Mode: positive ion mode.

{"Id": "S1", "PrecursorMz": 405.2337, "Z": "1+", "mz_values": [60.045, 72.081, 120.065, 171.076, 171.149, 179.209, 187.107, 189.086, 199.144, 207.097, 286.175, 369.212, 387.222, 405.234], "intensity_values": [12, 100, 15, 7, 66, 5, 5, 31, 57, 77, 9, 9, 7, 20], "label": ["C2H6NO+", "C4H10N+", "C4H10NO3+", "C7H11N2O3+", "C9H19N2O+", "", "C8H15N2O3+", "C7H13N2O4+", "C10H19N2O2+", "C7H15N2O5+", "C13H24N3O4+", "C17H29N4O5+ loss of 2 H2O", "", "C17H33N4O7+ precursor"]}
Annotation: Likely formula C17H32N4O7 ([M+H]+, ion C17H33N4O7+). Confidence 1.00. RT 305 s.

{"Id": "S2", "PrecursorMz": 389.2383, "Z": "1+", "mz_values": [84.081, 86.097, 101.107, 129.102, 179.208, 240.134, 242.148, 243.133, 258.144, 276.154, 288.201, 389.237], "intensity_values": [100, 23, 9, 72, 4, 17, 6, 11, 6, 4, 6, 82], "label": ["C5H10N+", "C5H12N+", "C5H13N2+", "C6H13N2O+", "", "C11H18N3O3+", "", "C11H19N2O4+", "C11H20N3O4+", "C11H22N3O5+", "", "C17H33N4O6+ precursor"]}
Annotation: Likely formula C17H32N4O6 ([M+H]+, ion C17H33N4O6+). Likely class: Polypeptides. Confidence 0.94. RT 305 s.
Chance of each structure for C17H32N4O6 [M+H]+: Glu-Lys-Leu, CC(C)CC(NC(=O)C(CCCCN)NC(=O)C(N)CCC(=O)O)C(=O)O (0.15); Glu-Lys-Ile, CCC(C)C(NC(=O)C(CCCCN)NC(=O)C(N)CCC(=O)O)C(=O)O (0.05); none of these (0.80)

{"Id": "S3", "PrecursorMz": 340.1840, "Z": "1+", "mz_values": [74.060, 110.021, 110.071, 120.080, 128.032, 136.076, 150.052, 155.075, 159.076, 179.210, 179.220, 182.081, 227.784, 239.103, 251.150, 253.151, 322.173, 340.183], "intensity_values": [7, 6, 13, 6, 42, 17, 13, 5, 15, 5, 6, 12, 7, 6, 11, 5, 6, 100], "label": ["C3H8NO+", "C3H5NNaO2+", "C5H8N3+", "C8H10N+", "C3H7NNaO3+", "C8H10NO+", "C6H9NNaO2+", "", "C6H11N2O3+", "", "", "C9H12NO3+", "", "C11H15N2O4+", "", "C11H22N2NaO3+ loss of C3H5NO2", "C14H25N3NaO4+ loss of H2O", "C14H27N3NaO5+ precursor"]}
Annotation: Likely formula C14H27N3O5 ([M+Na]+, ion C14H27N3NaO5+). Another ion of the same compound would help confirm this. Confidence 0.92. RT 306 s.

{"Id": "S4", "PrecursorMz": 215.1023, "Z": "1+", "mz_values": [70.066, 72.081, 86.097, 99.092, 102.055, 116.070, 127.086, 155.081, 169.060, 197.092], "intensity_values": [6, 44, 35, 8, 8, 47, 100, 24, 6, 82], "label": ["C4H8N+", "C4H10N+", "C5H12N+", "C5H11N2+", "C4H8NO2+", "C5H10NO2+ loss of C4H5NO2", "C6H11N2O+ loss of C3H4O3", "C7H11N2O2+ loss of C2H4O2", "C7H9N2O3+ loss of C2H6O", "C9H13N2O3+ loss of H2O"]}
Annotation: Likely formula C9H14N2O4 ([M+H]+, ion C9H15N2O4+). Confidence 0.97. RT 307 s.
Chance of each structure for C9H14N2O4 [M+H]+: Cairomycin A, CC(C)C1NC(=O)C(CC(=O)O)NC1=O (0.10); none of these (0.90)

{"Id": "S5", "PrecursorMz": 360.1871, "Z": "1+", "mz_values": [70.029, 86.097, 87.055, 184.071, 195.040, 201.098, 212.066, 212.091, 229.093, 238.118, 246.144, 280.128, 284.123, 297.155, 308.124, 326.134, 343.161, 360.188], "intensity_values": [14, 39, 78, 49, 17, 12, 53, 32, 100, 20, 11, 18, 23, 10, 10, 46, 70, 36], "label": ["C3H4NO+", "C5H12N+", "C3H7N2O+", "C7H10N3O3+", "C8H7N2O4+", "C7H13N4O3+", "C8H10N3O4+", "C10H14NO4+", "C8H13N4O4+", "C11H16N3O3+", "C10H20N3O4+", "C13H18N3O4+ loss of CH8N2O2", "C12H18N3O5+ loss of C2H8N2O", "C13H21N4O4+ loss of CH5NO2", "", "", "C14H23N4O6+ loss of NH3", "C14H26N5O6+ precursor"]}
Annotation: Formula C14H25N5O6 ([M+H]+), rings plus double bonds: 5. No structure assigned. RT 310 s.

{"Id": "S6", "PrecursorMz": 171.1125, "Z": "1+", "mz_values": [69.070, 75.056, 86.097, 143.118], "intensity_values": [5, 19, 100, 22], "label": ["C5H9+", "C2H7N2O+ loss of C6H8O", "C5H12N+ loss of C3H3NO2", "C7H15N2O+ loss of CO"]}
Annotation: The ion is C8H15N2O2+. Likely class: Carboxylic acids and derivatives. Confidence 1.00. RT 310 s.
Chance of each structure: Gly-Ile, CCC(C)C(NC(=O)CN)C(=O)O as [M+H-H2O]+ (0.30); CCC(C)C1NC(=O)CNC1=O as [M+H]+ (0.07); Gly-Leu, CC(C)CC(NC(=O)CN)C(=O)O as [M+H-H2O]+ (0.03); none of these (0.60)

{"Id": "S7", "PrecursorMz": 247.1281, "Z": "1+", "mz_values": [69.070, 70.029, 86.097, 88.039, 110.023, 132.102, 141.102, 156.102, 166.086, 183.113, 184.097, 187.107, 201.123, 212.091, 229.118, 247.128], "intensity_values": [8, 5, 100, 60, 6, 94, 28, 5, 31, 12, 6, 22, 61, 23, 5, 10], "label": ["C5H9+", "C3H4NO+", "C5H12N+", "C3H6NO2+", "C5H4NO2+", "C6H14NO2+", "C7H13N2O+", "C8H14NO2+ loss of C2H5NO3", "C9H12NO2+ loss of CH7NO3", "C9H15N2O2+ loss of CH2O2 + H2O", "C9H14NO3+ loss of CH5NO2", "C8H15N2O3+ loss of C2H4O2", "C9H17N2O3+ loss of CH2O2", "C10H14NO4+ loss of H2O + NH3", "C10H17N2O4+ loss of H2O", "C10H19N2O5+ precursor"]}
Annotation: Level 2: aspartylleucine | C10H18N2O5 | [M+H]+ | CC(C)CC(NC(=O)C(N)CC(=O)O)C(=O)O No standard was run, so an isomer is possible. RT 310 s.

{"Id": "S8", "PrecursorMz": 189.1229, "Z": "1+", "mz_values": [86.097, 132.102, 143.118], "intensity_values": [100, 58, 29], "label": ["C5H12N+", "C6H14NO2+ loss of C2H3NO", "C7H15N2O+ loss of CH2O2"]}
Annotation: Likely formula C8H16N2O3 ([M+H]+, ion C8H17N2O3+). Likely class: Carboxylic acids and derivatives. Confidence 0.98. RT 310 s.
Chance of each structure for C8H16N2O3 [M+H]+: Gly-Ile, CCC(C)C(NC(=O)CN)C(=O)O (0.16); Gly-Leu, CC(C)CC(NC(=O)CN)C(=O)O (0.12); none of these (0.72)

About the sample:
Study design: Untargeted comparative metabolomics of C. elegans wild type and hacl-1 alpha-oxidation mutants, including citronellic acid supplementation and cyclopropane-lipid-deficient bacterial diet. These runs are pooled samples used for MS/MS acquisition.
Method: positive ionization, MS/MS, C18 HPLC-HRMS
Run type: pooled QC
Project: Comparative metabolomics with Metaboseek reveals functions of peroxisomal alpha-oxidation in C. elegans
Accession: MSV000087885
